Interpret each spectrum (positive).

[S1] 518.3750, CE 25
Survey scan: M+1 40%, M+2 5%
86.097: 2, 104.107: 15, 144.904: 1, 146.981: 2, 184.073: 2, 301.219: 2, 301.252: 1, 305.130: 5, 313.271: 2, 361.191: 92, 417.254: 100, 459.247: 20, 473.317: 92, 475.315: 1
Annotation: Not annotated. Retention 5.2 min.

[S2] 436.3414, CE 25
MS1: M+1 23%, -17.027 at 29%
108.998: 17, 149.023: 100 (C8H5O3+), 167.034: 31 (C8H7O4+), 211.764: 18
Annotation: The ion is C26H46NO4+. Class: Benzene and substituted derivatives. Estimated probability 0.92. Retention 5.3 min.
Ranked candidates for C26H42O4 [M+NH4]+: Dinonyl phthalate, CCCCCCCCCOC(=O)c1ccccc1C(=O)OCCCCCCCCC: 0.24; 2-octadecoxycarbonylbenzoic acid, CCCCCCCCCCCCCCCCCCOC(=O)c1ccccc1C(=O)O: 0.08; Octyl decyl phthalate, CCCCCCCCCCOC(=O)c1ccccc1C(=O)OCCCCCCCC: 0.06; bis(2-ethylheptyl) benzene-1,2-dicarboxylate, CCCCCC(CC)COC(=O)c1ccccc1C(=O)OCC(CC)CCCCC: 0.05; 2-(11-methylheptadecoxycarbonyl)benzoic acid, CCCCCCC(C)CCCCCCCCCCOC(=O)c1ccccc1C(=O)O: 0.04; something else: 0.53

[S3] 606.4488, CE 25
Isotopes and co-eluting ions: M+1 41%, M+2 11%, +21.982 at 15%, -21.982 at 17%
86.097: 4 (C5H12N+), 104.107: 72 (C5H14NO+), 125.000: 2, 145.822: 2, 184.073: 100 (C5H15NO4P+), 259.257: 2, 281.904: 2, 390.357: 2, 588.438: 14 (C32H63NO6P+ (loss of H2O)), 606.452: 49 (C32H65NO7P+ precursor)
Annotation: LPC 24:1, C32H64NO7P, [M+H]+; lysophosphatidylcholine by its class-specific fragments. Retention 5.6 min.

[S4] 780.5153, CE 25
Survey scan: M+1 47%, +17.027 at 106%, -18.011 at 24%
79.055: 5 (C6H7+), 81.070: 8 (C6H9+), 86.097: 5 (C5H12N+), 86.971: 3, 95.086: 7 (C7H11+), 117.070: 3, 119.085: 5 (C9H11+), 131.085: 4 (C10H11+), 133.102: 3, 145.100: 3, 146.982: 9, 184.073: 100 (C5H15NO4P+), 221.133: 3, 301.228: 13, 313.273: 10 (C19H37O3+), 597.481: 11, 621.485: 73 (C34H70O7P+ (loss of C9H5NO2)), 639.493: 7 (C41H68O3P+ (loss of C2H7NO6)), 671.510: 3, 721.471: 7
Annotation: The ion is C43H75NO9P+. Class: Glycerophospholipids. Estimated probability 0.95. Retention 5.6 min.

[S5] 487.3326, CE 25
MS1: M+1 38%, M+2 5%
226.974: 2, 263.083: 1, 301.211: 1, 301.243: 1, 319.145: 12 (C18H24O3P+ (loss of C12H24)), 375.207: 100 (C22H32O3P+ (loss of C8H16)), 431.270: 45 (C26H40O3P+ (loss of C4H8)), 487.334: 12 (C30H48O3P+ precursor)
Annotation: Likely formula C30H47O3P ([M+H]+, ion C30H48O3P+). Class: Benzene and substituted derivatives. Estimated probability 0.97. Retention 5.7 min.
Ranked candidates for C30H47O3P [M+H]+: CCP(=O)(Oc1ccc(C(C)(C)C)cc1C(C)(C)C)Oc1ccc(C(C)(C)C)cc1C(C)(C)C (in silico): 0.08; bis(2,4-ditert-butyl-6-methylphenyl) hydrogen phosphite, Cc1cc(C(C)(C)C)cc(C(C)(C)C)c1OP(O)Oc1c(C)cc(C(C)(C)C)cc1C(C)(C)C: 0.06; bis(2,4-ditert-butylphenyl) ethyl phosphite, CCOP(Oc1ccc(C(C)(C)C)cc1C(C)(C)C)Oc1ccc(C(C)(C)C)cc1C(C)(C)C: 0.04; bis(2,6-ditert-butyl-4-methylphenyl) hydrogen phosphite, Cc1cc(C(C)(C)C)c(OP(O)Oc2c(C(C)(C)C)cc(C)cc2C(C)(C)C)c(C(C)(C)C)c1: 0.04; something else: 0.78

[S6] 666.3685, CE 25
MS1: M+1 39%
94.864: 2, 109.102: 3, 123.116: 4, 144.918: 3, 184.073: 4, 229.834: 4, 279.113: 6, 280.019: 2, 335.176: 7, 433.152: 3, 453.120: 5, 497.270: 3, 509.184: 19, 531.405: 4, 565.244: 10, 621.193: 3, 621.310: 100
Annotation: Not annotated. Retention 5.7 min.

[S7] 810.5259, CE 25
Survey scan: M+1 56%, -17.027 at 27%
79.055: 2, 81.070: 2, 83.086: 2, 86.096: 3, 93.070: 2, 95.085: 3, 107.085: 2, 117.845: 1, 118.834: 1, 119.085: 1, 121.100: 3, 124.999: 3, 133.101: 1, 168.202: 1, 184.073: 100 (C5H15NO4P+), 230.115: 2, 275.156: 1, 311.257: 32 (C19H35O3+), 335.256: 3, 337.272: 6, 359.256: 4, 361.275: 3, 385.273: 18, 456.401: 1
Annotation: [M+H]+ of PS 38:5, C44H76NO10P. Estimated probability 0.92. Retention 5.8 min.

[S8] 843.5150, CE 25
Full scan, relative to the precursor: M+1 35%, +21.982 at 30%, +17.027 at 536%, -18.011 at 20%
79.055: 14 (C6H7+), 81.070: 16 (C6H9+), 91.054: 19 (C7H7+), 93.070: 18 (C7H9+), 95.086: 14 (C7H11+), 105.070: 13 (C8H9+), 107.086: 12 (C8H11+), 109.101: 6 (C8H13+), 117.070: 7 (C9H9+), 119.085: 18 (C9H11+), 121.101: 11 (C9H13+), 129.054: 11 (C6H9O3+), 131.085: 12 (C10H11+), 133.101: 14 (C10H13+), 135.117: 5 (C10H15+), 145.101: 8 (C11H13+), 147.116: 8 (C11H15+), 157.101: 5 (C12H13+), 159.117: 6 (C12H15+), 161.132: 5 (C12H17+), 171.116: 7 (C13H15+), 184.073: 26 (C9H12O4+•), 185.132: 5 (C14H17+), 203.179: 12 (C15H23+), 269.226: 10, 293.225: 5, 361.272: 80 (C21H38NaO3+), 385.272: 100
Annotation: The ion is C46H77NaO10P+. Another ion of the same compound would help confirm this. Estimated probability 0.91. Retention 5.8 min.

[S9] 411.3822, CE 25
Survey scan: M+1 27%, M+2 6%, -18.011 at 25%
81.007: 1, 81.070: 4, 89.896: 1, 95.086: 2, 97.101: 1, 109.101: 100 (C8H13+), 110.957: 1, 123.116: 1, 127.111: 6 (C8H15O+), 151.075: 2, 155.009: 1, 170.174: 1, 267.268: 1, 301.208: 1, 301.240: 2
Annotation: The ion is C26H51O3+. Class: Fatty Acyls. Estimated probability 1.00. Retention 5.8 min.

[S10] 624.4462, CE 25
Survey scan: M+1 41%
81.070: 2, 83.085: 2, 85.102: 2, 93.070: 2, 95.049: 4, 95.086: 3, 97.102: 3, 111.117: 6 (C8H15+), 121.101: 2, 123.117: 4 (C9H15+), 125.061: 2, 137.096: 2, 141.018: 5 (C6H5O4+), 165.091: 100 (C10H13O2+), 165.126: 3, 174.950: 2, 184.073: 11 (C9H12O4+•), 301.222: 5, 431.387: 46
Annotation: Likely formula C35H58O8 ([M+NH4]+, ion C35H62NO8+). Class: Prenol lipids. Estimated probability 0.97. Retention 5.8 min.
Ranked candidates for C35H58O8 [M+NH4]+: Cc1c(C)c2c(c(C)c1OC1OC(C(=O)O)C(O)C(O)C1O)CCC(C)(CCCC(C)CCCC(C)CCCC(C)C)O2 (in silico): 0.21; something else: 0.79

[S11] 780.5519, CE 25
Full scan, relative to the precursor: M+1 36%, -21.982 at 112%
86.097: 6 (C5H12N+), 125.000: 2, 146.981: 7 (C2H5NaO4P+), 184.073: 100, 575.504: 2, 597.485: 8, 621.487: 3, 639.485: 3, 721.475: 4, 780.552: 11 (C42H80NNaO8P+ precursor)
Annotation: The ion is C42H80NNaO8P+. Another ion of the same compound would help confirm this. Estimated probability 0.94. Retention 5.9 min.

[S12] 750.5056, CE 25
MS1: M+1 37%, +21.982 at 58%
86.097: 4 (C5H12N+), 88.112: 7 (C5H14N+), 95.086: 2, 104.107: 1, 125.000: 2, 184.073: 100 (C5H15NO4P+), 228.164: 1, 451.341: 1, 453.358: 2, 477.356: 4, 575.502: 2, 603.532: 1, 750.504: 4 (C42H73NO8P+ precursor)
Annotation: PC 34:6, C42H72NO8P, [M+H]+; phosphatidylcholine by its class-specific fragments. Retention 5.9 min.

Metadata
Species: Mus musculus
Mass spectrometer: Thermo Q Exactive Plus Orbitrap
Method: positive mode, reversed phase C18
Material: liver
Treatment: 24 h fasting, no NAC
Genotype: wild type
Study: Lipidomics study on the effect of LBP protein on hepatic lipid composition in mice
